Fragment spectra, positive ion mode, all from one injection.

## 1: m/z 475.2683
{"mz": [79.0545, 81.0700, 93.0699, 95.0856, 105.0698, 107.0856, 109.0654, 109.1013, 119.0855, 121.1011, 123.0806, 123.1172, 131.0855, 133.1011, 135.0806, 137.0966, 143.0861, 145.1012, 147.1174, 157.1012, 159.1165, 161.0967, 171.1163, 173.0962, 175.1127, 187.1109, 197.1334, 475.2713], "int": [8, 16, 11, 13, 14, 19, 7, 8, 16, 14, 8, 7, 15, 14, 8, 7, 7, 12, 9, 8, 11, 7, 9, 8, 7, 7, 7, 100], "assignment": ["C6H7+", "C6H9+", "C7H9+", "C7H11+", "C8H9+", "C8H11+", "C7H9O+", "C8H13+", "C9H11+", "C9H13+", "C8H11O+", "C9H15+", "C10H11+", "C10H13+", "C9H11O+", "C9H13O+", "C11H11+", "C11H13+", "C11H15+", "C12H13+", "C12H15+", "C11H13O+", "C13H15+", "C12H13O+", "C12H15O+", "C13H15O+", "C15H17+", "precursor"]}
Which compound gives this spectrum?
Best ion formula, uncertain: C27H39O7+. Another ion of the same compound would help confirm this. Retention 589 s.

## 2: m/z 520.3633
{"mz": [79.0545, 81.0701, 85.0649, 93.0699, 95.0493, 95.0855, 97.0648, 105.0699, 107.0858, 109.0647, 109.1013, 111.0805, 119.0855, 121.0650, 121.1012, 123.0803, 123.1168, 133.1013, 135.1166, 143.0857, 145.1008, 147.1169, 149.0959, 159.1169, 161.0963, 173.0961, 236.1497, 520.3644], "int": [11, 19, 10, 20, 11, 16, 11, 17, 20, 13, 18, 15, 18, 10, 13, 14, 10, 17, 11, 10, 15, 13, 10, 15, 10, 12, 15, 100], "assignment": ["C6H7+", "C6H9+", "C5H9O+", "C7H9+", "C6H7O+", "C7H11+", "C6H9O+", "C8H9+", "C8H11+", "C7H9O+", "C8H13+", "C7H11O+", "C9H11+", "C8H9O+", "C9H13+", "C8H11O+", "C9H15+", "C10H13+", "C10H15+", "C11H11+", "C11H13+", "C11H15+", "C10H13O+", "C12H15+", "C11H13O+", "C12H13O+", "C10H22NO5+", "precursor"]}
What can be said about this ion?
Composition C30H50NO6+; not identified further. Retention 592 s.

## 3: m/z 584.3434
{"mz": [79.0544, 81.0700, 93.0700, 95.0855, 97.0649, 107.0491, 109.0648, 119.0856, 121.0648, 121.1012, 123.0804, 131.0855, 145.1011, 171.1167, 185.1324, 189.1273, 203.1431, 207.1380, 213.1276, 231.1380, 247.1326, 249.1485, 267.1589, 285.1693, 373.2011, 391.2115, 513.2847, 531.2950], "int": [59, 11, 7, 23, 6, 93, 6, 9, 7, 8, 24, 8, 7, 13, 16, 8, 7, 7, 10, 22, 7, 68, 100, 29, 17, 17, 21, 15], "assignment": ["C6H7+", "C6H9+", "C7H9+", "C7H11+", "C6H9O+", "C7H7O+", "C7H9O+", "C9H11+", "C8H9O+", "C9H13+", "C8H11O+", "C10H11+", "C11H13+", "C13H15+", "C14H17+", "C13H17O+", "C14H19O+", "C13H19O2+", "C15H17O+", "C15H19O2+", "C15H19O3+", "C15H21O3+", "C15H23O4+", "C15H25O5+", "", "C22H31O6+", "C30H41O7+ (H9NO3 lost)", "C30H43O8+ (2 H2O + NH3 lost)"]}
What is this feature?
Likely formula C30H46O10 ([M+NH4]+, ion C30H50NO10+). Retention 595 s.

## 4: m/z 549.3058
{"mz": [79.0544, 81.0700, 91.0542, 93.0699, 95.0492, 95.0855, 97.0649, 105.0699, 107.0491, 109.0649, 119.0855, 121.0648, 121.1011, 123.0804, 125.0598, 131.0854, 133.1011, 143.0857, 145.1013, 171.1169, 185.1324, 189.1275, 203.1430, 213.1278, 231.1381, 247.1316, 249.1484, 267.1588], "int": [81, 14, 7, 10, 7, 27, 6, 7, 100, 6, 8, 7, 13, 29, 7, 9, 7, 6, 9, 16, 18, 8, 7, 10, 21, 6, 50, 58], "assignment": ["C6H7+", "C6H9+", "C7H7+", "C7H9+", "C6H7O+", "C7H11+", "C6H9O+", "C8H9+", "C7H7O+", "C7H9O+", "C9H11+", "C8H9O+", "C9H13+", "C8H11O+", "C7H9O2+", "C10H11+", "C10H13+", "C11H11+", "C11H13+", "C13H15+", "C14H17+", "C13H17O+", "C14H19O+", "C15H17O+", "C15H19O2+", "", "C15H21O3+", "C15H23O4+"]}
Annotation?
Likely formula C30H44O9 ([M+H]+, ion C30H45O9+). Retention 595 s.

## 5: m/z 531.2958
{"mz": [79.0544, 81.0701, 93.0700, 95.0490, 95.0856, 105.0699, 107.0492, 107.0854, 109.0649, 109.1015, 119.0856, 121.0647, 121.1014, 123.0803, 131.0857, 133.1012, 135.0803, 143.0857, 145.1011, 147.1168, 149.0960, 157.1013, 159.1169, 171.1162, 175.1119, 231.1385, 249.1477, 267.1592], "int": [97, 20, 20, 16, 45, 14, 100, 16, 19, 15, 22, 14, 19, 32, 14, 12, 15, 15, 17, 13, 11, 14, 13, 16, 11, 13, 26, 15], "assignment": ["C6H7+", "C6H9+", "C7H9+", "C6H7O+", "C7H11+", "C8H9+", "C7H7O+", "C8H11+", "C7H9O+", "C8H13+", "C9H11+", "C8H9O+", "C9H13+", "C8H11O+", "C10H11+", "C10H13+", "C9H11O+", "C11H11+", "C11H13+", "C11H15+", "C10H13O+", "C12H13+", "C12H15+", "C13H15+", "C12H15O+", "C15H19O2+", "C15H21O3+", "C15H23O4+"]}
Identity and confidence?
Composition C30H43O8+; not identified further. Retention 596 s.

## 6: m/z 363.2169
{"mz": [79.0544, 81.0700, 85.0649, 91.0542, 93.0699, 95.0856, 105.0699, 107.0855, 109.0649, 119.0856, 121.1011, 123.0804, 131.0854, 133.1011, 143.0856, 145.0860, 145.1011, 157.1010, 159.0808, 159.1169, 171.1165, 173.1326, 175.1120, 183.1167, 201.1273, 331.1914, 345.2057, 363.2185], "int": [14, 24, 89, 14, 26, 37, 100, 22, 15, 27, 16, 13, 24, 14, 12, 33, 25, 18, 13, 22, 12, 22, 12, 18, 33, 13, 11, 21], "assignment": ["C6H7+", "C6H9+", "C5H9O+", "C7H7+", "C7H9+", "C7H11+", "C8H9+", "C8H11+", "C7H9O+", "C9H11+", "C9H13+", "C8H11O+", "C10H11+", "C10H13+", "C11H11+", "", "C11H13+", "C12H13+", "C11H11O+", "C12H15+", "C13H15+", "C13H17+", "C12H15O+", "C14H15+", "C14H17O+", "", "", "precursor"]}
What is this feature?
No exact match. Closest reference: 7-hydroxy-1,4a-dimethyl-9-oxo-7-propan-2-yl-2,3,4,4b,5,6,10,10a-octahydrophenanthrene-1-carboxylic acid, CC(C)C1(O)C=C2C(=O)CC3C(C)(C(=O)O)CCCC3(C)C2CC1 ([M+H]+ 335.2217), shifted by +27.9949 (+CO). That gives C21H30O5 ([M+H]+). The scaffold is a hypothesis. Retention 608 s.

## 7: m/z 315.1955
{"mz": [95.0856, 105.0698, 107.0856, 119.0856, 123.0803, 131.0856, 133.1011, 139.0755, 145.1010, 157.1012, 159.1169, 171.1170, 173.0962, 183.1173, 185.1326, 187.1117, 195.1168, 197.1319, 199.1115, 213.1281, 223.1480, 231.1380, 241.1228, 241.1591, 255.1746, 283.1691, 297.1845, 315.1952], "int": [16, 10, 16, 14, 10, 11, 13, 10, 17, 12, 12, 11, 18, 10, 10, 36, 14, 11, 13, 13, 11, 15, 12, 17, 15, 28, 26, 100], "assignment": ["C7H11+", "C8H9+", "C8H11+", "C9H11+", "", "C10H11+", "C10H13+", "C8H11O2+", "C11H13+", "C12H13+", "C12H15+", "C13H15+", "", "C14H15+", "C14H17+", "C13H15O+", "C15H15+", "C15H17+", "C14H15O+", "C15H17O+", "C17H19+ (C3H8O3 lost)", "C15H19O2+ (C5H8O lost)", "C16H17O2+ (C4H10O lost)", "C17H21O+ (C3H6O2 lost)", "", "", "C20H25O2+ (H2O lost)", "precursor"]}
Identity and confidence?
Level 3: related to the [M+H-2H2O]+ ion of 7-hydroxy-10-(hydroxymethyl)-4,8,11,15-tetramethylbicyclo[11.2.0]pentadeca-4,8,14-trien-6-one, CC1=CC(=O)C(O)C(C)=CC(CO)C(C)CC2C=C(C)C2CC1, with +O2 (+31.9898 Da). Ion formula C20H27O3+. The scaffold is a hypothesis. Retention 610 s.

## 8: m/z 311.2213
{"mz": [81.0700, 123.1168, 125.0961, 141.1273, 153.0910], "int": [10, 29, 38, 100, 4], "assignment": ["C6H9+", "C9H15+", "C8H13O+", "C9H17O+", "C9H13O2+"]}
Which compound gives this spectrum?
Best ion formula, uncertain: C18H31O4+. Retention 611 s.

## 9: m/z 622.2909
{"mz": [79.0545, 81.0699, 91.0541, 93.0699, 95.0490, 95.0856, 99.0440, 101.0598, 105.0700, 107.0855, 109.0646, 109.1012, 119.0855, 121.1012, 123.0804, 133.1013, 135.0802, 143.0857, 147.1163, 149.0960, 151.0761, 159.1168, 161.0962, 180.1385, 506.3010, 524.3131, 604.2780, 622.2875], "int": [6, 13, 12, 7, 7, 16, 5, 5, 7, 14, 11, 6, 11, 6, 7, 13, 6, 12, 7, 5, 6, 11, 6, 22, 17, 49, 13, 100], "assignment": ["C6H7+", "C6H9+", "C7H7+", "C7H9+", "C6H7O+", "C7H11+", "C5H7O2+", "C5H9O2+", "C8H9+", "C8H11+", "C7H9O+", "C8H13+", "C9H11+", "C9H13+", "C8H11O+", "C10H13+", "C9H11O+", "C11H11+", "C11H15+", "C10H13O+", "C9H11O2+", "C12H15+", "C11H13O+", "C11H18NO+", "", "C28H47NO6P+ (H3PO4 lost)", "C28H48NO9P2+ (H2O lost)", "precursor"]}
Best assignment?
Best formula C28H49NO10P2 as [M+H]+; not identified further. Retention 611 s.

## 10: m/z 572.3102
{"mz": [81.0700, 85.0649, 91.0543, 93.0701, 95.0855, 97.1012, 99.0441, 104.1069, 105.0697, 107.0854, 109.0649, 109.1011, 111.0805, 119.0856, 121.1012, 123.0804, 123.1168, 135.0805, 135.1169, 145.1012, 149.1326, 191.0012, 219.2106, 237.2215, 255.2325, 311.2579, 329.2666, 463.2363], "int": [42, 18, 25, 43, 48, 22, 12, 51, 20, 53, 20, 27, 19, 25, 67, 23, 30, 22, 52, 23, 31, 18, 100, 96, 43, 38, 33, 20], "assignment": ["C6H9+", "C5H9O+", "C7H7+", "C7H9+", "C7H11+", "C7H13+", "C5H7O2+", "", "C8H9+", "C8H11+", "C7H9O+", "C8H13+", "C7H11O+", "C9H11+", "C9H13+", "C8H11O+", "C9H15+", "C9H11O+", "C10H15+", "C11H13+", "C11H17+", "C6H7O5S+", "C16H27+", "C16H29O+", "C16H31O2+", "C19H35O3+", "", "C22H39O8S+"]}
Identity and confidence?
Composition C25H50NO11S+; not identified further. Retention 612 s.

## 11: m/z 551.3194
{"mz": [151.0730, 167.1043, 195.0991, 217.1200, 253.1043, 277.1771, 281.0990, 303.1926, 317.1722, 321.2034, 335.1826, 357.2042, 407.2039, 425.2144, 443.2760, 447.2339, 461.2873, 533.3082, 551.3190], "int": [1, 1, 6, 1, 3, 2, 1, 3, 1, 19, 10, 1, 3, 11, 2, 1, 10, 3, 100], "assignment": ["C7H12NaO2+", "C8H16NaO2+", "C9H16NaO3+", "C12H18NaO2+", "C11H18NaO5+", "C15H26NaO3+", "C12H18NaO6+", "C17H28NaO3+", "C17H26NaO4+", "C17H30NaO4+", "C17H28NaO5+", "C20H30NaO4+", "C20H32NaO7+", "C20H34NaO8+", "C25H40NaO5+", "C23H36NaO7+", "C25H42NaO6+ (C3H6O3 lost)", "C28H46NaO8+ (H2O lost)", "precursor"]}
Which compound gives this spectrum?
Likely formula C28H48O9 ([M+Na]+, ion C28H48NaO9+). Retention 612 s.

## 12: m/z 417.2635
{"mz": [79.0545, 81.0701, 91.0544, 93.0699, 95.0491, 95.0856, 105.0698, 107.0855, 109.0648, 109.1011, 119.0857, 121.0648, 121.1011, 123.0803, 131.0855, 133.1010, 135.0802, 137.0959, 145.1010, 149.0960, 151.0756, 157.1013, 159.1169, 161.0963, 171.1159, 385.1948, 399.2549, 417.2650], "int": [46, 69, 40, 62, 46, 100, 57, 81, 56, 86, 57, 44, 52, 45, 38, 68, 46, 66, 61, 50, 37, 37, 44, 46, 39, 38, 47, 69], "assignment": ["C6H7+", "C6H9+", "C7H7+", "C7H9+", "C6H7O+", "C7H11+", "C8H9+", "C8H11+", "C7H9O+", "C8H13+", "C9H11+", "C8H9O+", "C9H13+", "C8H11O+", "C10H11+", "C10H13+", "C9H11O+", "C9H13O+", "C11H13+", "C10H13O+", "C9H11O2+", "C12H13+", "C12H15+", "C11H13O+", "C13H15+", "", "", "precursor"]}
What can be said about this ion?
Composition C25H37O5+; not identified further. Retention 614 s.

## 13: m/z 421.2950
{"mz": [81.0701, 85.0647, 93.0699, 95.0492, 95.0855, 105.0699, 107.0855, 109.0648, 109.1012, 119.0856, 121.1012, 123.1168, 131.0853, 133.1011, 135.1168, 137.0597, 145.1012, 147.1169, 151.1118, 157.1013, 159.1169, 161.1327, 169.0860, 183.1170, 187.1116, 193.1588, 219.1380, 229.1220], "int": [50, 12, 33, 82, 32, 24, 27, 32, 100, 19, 31, 43, 12, 25, 29, 23, 37, 18, 53, 13, 41, 13, 27, 15, 18, 33, 32, 12], "assignment": ["C6H9+", "C5H9O+", "C7H9+", "C6H7O+", "C7H11+", "C8H9+", "C8H11+", "C7H9O+", "C8H13+", "C9H11+", "C9H13+", "C9H15+", "C10H11+", "C10H13+", "C10H15+", "C8H9O2+", "C11H13+", "C11H15+", "C10H15O+", "C12H13+", "C12H15+", "C12H17+", "C9H13O3+", "C14H15+", "C13H15O+", "C13H21O+", "C14H19O2+", "C15H17O2+"]}
Annotation?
Composition C25H41O5+; not identified further. Class: Prenol lipids. Retention 616 s.

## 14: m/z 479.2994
{"mz": [81.0700, 83.0492, 93.0699, 95.0491, 95.0855, 105.0699, 107.0855, 109.0648, 109.1012, 119.0855, 121.1011, 123.1167, 133.0647, 133.1011, 135.0804, 135.1166, 145.1011, 147.0803, 151.1117, 159.1168, 187.1117, 193.1586, 201.1272, 205.1223, 211.1118, 229.1223, 393.2271, 461.2899], "int": [25, 42, 22, 11, 14, 15, 21, 16, 100, 11, 18, 24, 16, 9, 12, 10, 36, 14, 21, 22, 16, 47, 13, 21, 12, 15, 14, 13], "assignment": ["C6H9+", "C5H7O+", "C7H9+", "C6H7O+", "C7H11+", "C8H9+", "C8H11+", "C7H9O+", "C8H13+", "C9H11+", "C9H13+", "C9H15+", "C9H9O+", "C10H13+", "C9H11O+", "C10H15+", "C11H13+", "C10H11O+", "C10H15O+", "C12H15+", "C13H15O+", "C13H21O+", "C14H17O+", "C13H17O2+", "C15H15O+", "C15H17O2+", "C22H33O6+ (C5H10O lost)", "C27H41O6+ (H2O lost)"]}
Which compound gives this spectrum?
Composition C27H43O7+; not identified further. Retention 617 s.

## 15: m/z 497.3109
{"mz": [81.0700, 83.0492, 93.0699, 95.0855, 105.0697, 107.0855, 109.0649, 109.1012, 121.1012, 123.1167, 133.0647, 133.1012, 135.0804, 145.1012, 147.0803, 151.1117, 159.1169, 187.1116, 193.1586, 201.1274, 205.1222, 211.1113, 229.1221, 247.1321, 285.1847, 303.1954, 393.2272, 461.2892], "int": [21, 36, 23, 14, 15, 20, 19, 100, 18, 19, 17, 12, 16, 35, 18, 22, 24, 21, 42, 16, 25, 15, 23, 18, 22, 26, 47, 50], "assignment": ["C6H9+", "C5H7O+", "C7H9+", "C7H11+", "C8H9+", "C8H11+", "C7H9O+", "C8H13+", "C9H13+", "C9H15+", "C9H9O+", "C10H13+", "C9H11O+", "C11H13+", "C10H11O+", "C10H15O+", "C12H15+", "C13H15O+", "C13H21O+", "C14H17O+", "C13H17O2+", "C15H15O+", "C15H17O2+", "C15H19O3+", "", "C19H27O3+", "C22H33O6+", "C27H41O6+ (2 H2O lost)"]}
What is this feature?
Composition C27H45O8+; not identified further. Retention 618 s.

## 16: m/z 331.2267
{"mz": [93.0699, 95.0855, 105.0699, 107.0855, 119.0856, 121.1012, 133.1012, 135.0802, 145.1011, 147.1166, 157.1011, 159.1169, 161.0963, 161.1326, 167.1067, 171.1168, 173.1324, 183.1166, 187.1121, 187.1481, 197.1323, 201.1274, 239.1793, 257.1899, 299.1633, 299.1998, 313.2160, 331.2264], "int": [22, 18, 14, 80, 22, 17, 20, 21, 20, 14, 22, 25, 16, 25, 14, 15, 24, 20, 16, 15, 17, 20, 28, 100, 24, 28, 15, 77], "assignment": ["C7H9+", "C7H11+", "C8H9+", "C8H11+", "C9H11+", "C9H13+", "C10H13+", "C9H11O+", "C11H13+", "C11H15+", "C12H13+", "C12H15+", "C11H13O+", "C12H17+", "C10H15O2+", "C13H15+", "C13H17+", "C14H15+", "C13H15O+", "C14H19+", "C15H17+", "C14H17O+", "C18H23+ (C3H8O3 lost)", "C18H25O+ (C3H6O2 lost)", "", "C20H27O2+ (CH4O lost)", "C21H29O2+ (H2O lost)", "precursor"]}
Which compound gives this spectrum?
Composition C21H31O3+; not identified further. Retention 620 s.

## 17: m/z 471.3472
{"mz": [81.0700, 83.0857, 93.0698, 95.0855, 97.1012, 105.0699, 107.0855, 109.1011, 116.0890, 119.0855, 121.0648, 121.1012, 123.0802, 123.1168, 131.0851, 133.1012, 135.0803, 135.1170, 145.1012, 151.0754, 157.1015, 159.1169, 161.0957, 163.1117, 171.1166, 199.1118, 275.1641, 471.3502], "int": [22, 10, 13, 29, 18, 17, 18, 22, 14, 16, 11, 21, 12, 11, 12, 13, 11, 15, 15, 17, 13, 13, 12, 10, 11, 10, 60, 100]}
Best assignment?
Unassigned. Retention 629 s.

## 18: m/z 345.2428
{"mz": [81.0701, 93.0699, 95.0855, 105.0700, 107.0855, 109.0649, 119.0856, 121.1012, 123.0802, 133.1011, 145.1011, 147.1168, 153.0911, 157.1012, 159.1169, 171.1167, 173.1325, 183.1169, 185.1325, 187.1479, 197.1324, 199.1481, 217.1590, 253.1952, 271.2053, 313.1781, 327.2319, 345.2430], "int": [44, 100, 77, 26, 36, 27, 31, 30, 25, 62, 31, 36, 44, 26, 51, 36, 51, 31, 81, 23, 36, 41, 23, 35, 25, 32, 32, 98], "assignment": ["C6H9+", "C7H9+", "C7H11+", "C8H9+", "C8H11+", "C7H9O+", "C9H11+", "C9H13+", "C8H11O+", "C10H13+", "C11H13+", "C11H15+", "", "C12H13+", "C12H15+", "C13H15+", "C13H17+", "C14H15+", "C14H17+", "C14H19+", "C15H17+", "C15H19+", "", "C19H25+ (C3H8O3 lost)", "C19H27O+ (C3H6O2 lost)", "", "C22H31O2+ (H2O lost)", "precursor"]}
What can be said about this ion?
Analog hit: 7-ethenyl-1,4a,7-trimethyl-6-oxo-2,3,4,8,8a,9,10,10a-octahydrophenanthrene-1-carboxylic acid | C=CC1(C)CC2=C(CC1=O)C1(C)CCCC(C)(C(=O)O)C1CC2 | [M+H]+ | delta +28.0313 | +C2H4. Likely C22H32O3, observed as [M+H]+. The scaffold is a hypothesis. Retention 633 s.

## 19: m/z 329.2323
{"mz": [81.0700, 83.0493, 85.0649, 93.0698, 95.0491, 95.0855, 97.0648, 107.0855, 109.1012, 111.0440, 113.0596, 115.0754, 119.0856, 121.1010, 127.0753, 129.0545, 131.0704, 133.1010, 135.1167, 143.0703, 145.0857, 149.0961, 153.1274, 161.0811, 265.1796, 269.1897, 297.1839, 297.2077], "int": [44, 24, 25, 26, 44, 46, 29, 35, 24, 99, 70, 59, 16, 15, 100, 43, 16, 19, 57, 37, 13, 26, 51, 40, 40, 34, 17, 13], "assignment": ["C6H9+", "C5H7O+", "C5H9O+", "C7H9+", "C6H7O+", "C7H11+", "C6H9O+", "C8H11+", "C8H13+", "C6H7O2+", "C6H9O2+", "C6H11O2+", "C9H11+", "C9H13+", "C7H11O2+", "C6H9O3+", "C6H11O3+", "C10H13+", "C10H15+", "C7H11O3+", "C7H13O3+", "C10H13O+", "C10H17O+", "C7H13O4+", "C16H25O3+ (C2H8O2 lost)", "", "", ""]}
Which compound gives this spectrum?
Composition C18H33O5+; not identified further. Retention 634 s.

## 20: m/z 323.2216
{"mz": [81.0700, 93.0699, 95.0854, 97.1012, 105.0699, 107.0854, 109.0647, 109.1012, 111.0440, 119.0855, 121.1012, 123.1167, 125.0963, 133.1010, 135.1168, 139.1116, 145.1010, 147.1167, 159.1170, 161.0959, 161.1324, 173.1325, 179.1431, 187.1481, 287.2005, 291.1953, 305.2110, 323.2209], "int": [55, 32, 46, 27, 24, 47, 48, 37, 18, 49, 55, 55, 22, 31, 18, 100, 22, 19, 19, 27, 92, 26, 42, 30, 33, 19, 56, 41], "assignment": ["C6H9+", "C7H9+", "C7H11+", "", "C8H9+", "C8H11+", "C7H9O+", "C8H13+", "C6H7O2+", "C9H11+", "C9H13+", "C9H15+", "C8H13O+", "C10H13+", "C10H15+", "C9H15O+", "C11H13+", "C11H15+", "C12H15+", "C11H13O+", "C12H17+", "C13H17+", "C12H19O+", "C14H19+", "C19H27O2+ (2 H2O lost)", "", "C19H29O3+ (H2O lost)", "precursor"]}
Best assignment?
Level 3: related to the [M+H]+ ion of a known compound, CC1=C(CCC(C)CC(=O)O)C2(C)CCCC(C)(C)C2C(=O)C1, with +O -CH2 (+1.9793 Da). So [M+H]+ of C19H30O4. The link is tentative. Retention 635 s.

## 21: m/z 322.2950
{"mz": [79.0546, 81.0700, 83.0856, 85.1013, 89.0597, 93.0699, 95.0853, 98.0001, 107.0700, 107.0856, 109.1011, 119.0855, 121.1012, 123.1168, 133.0858, 147.1164, 149.1327, 151.0965, 155.1430, 185.1541, 290.1826, 290.2140, 304.2299, 305.2679], "int": [4, 13, 7, 14, 97, 7, 11, 9, 7, 9, 4, 8, 10, 11, 27, 8, 4, 100, 4, 15, 16, 8, 8, 18], "assignment": ["C6H7+", "C6H9+", "C6H11+", "C6H13+", "", "C7H9+", "C7H11+", "", "C4H11O3+", "C8H11+", "C8H13+", "C9H11+", "C9H13+", "C9H15+", "", "C11H15+", "C11H17+", "C6H15O4+", "C10H19O+", "", "", "", "", "C17H37O4+ (NH3 lost)"]}
Annotation?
Likely formula C17H36O4 ([M+NH4]+, ion C17H40NO4+). Class: Organooxygen compounds. Retention 642 s.
Structure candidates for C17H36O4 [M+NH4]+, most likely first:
  2-[2-(2-undecoxyethoxy)ethoxy]ethanol, CCCCCCCCCCCOCCOCCOCCO (0.47)
  something else (0.53)

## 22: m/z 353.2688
{"mz": [79.0546, 81.0700, 83.0494, 91.0543, 93.0697, 95.0492, 95.0855, 105.0700, 107.0855, 109.1012, 119.0855, 121.1011, 123.0808, 125.0597, 131.0860, 133.1010, 135.1167, 143.0704, 145.1011, 147.1167, 157.1017, 159.1169, 161.1321, 171.1167, 261.1850, 285.1852, 289.1799, 303.1952], "int": [36, 86, 35, 33, 65, 54, 70, 49, 86, 100, 61, 67, 34, 82, 37, 56, 40, 42, 59, 56, 42, 57, 45, 51, 47, 44, 32, 64], "assignment": ["C6H7+", "C6H9+", "C5H7O+", "C7H7+", "C7H9+", "C6H7O+", "C7H11+", "C8H9+", "C8H11+", "C8H13+", "C9H11+", "C9H13+", "C8H11O+", "C7H9O2+", "C10H11+", "C10H13+", "C10H15+", "C7H11O3+", "C11H13+", "C11H15+", "C12H13+", "C12H15+", "C12H17+", "C13H15+", "", "", "", ""]}
Best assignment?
Likely formula C21H36O4 ([M+H]+, ion C21H37O4+). Retention 646 s.

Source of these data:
Source given for the study: environmental samples
MS platform: Q Exactive
Run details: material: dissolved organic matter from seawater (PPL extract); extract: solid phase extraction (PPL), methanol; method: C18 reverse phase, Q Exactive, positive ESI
Data set: Lab ETNP 2017 and 2018
Keywords: DOM, marine metabolomes
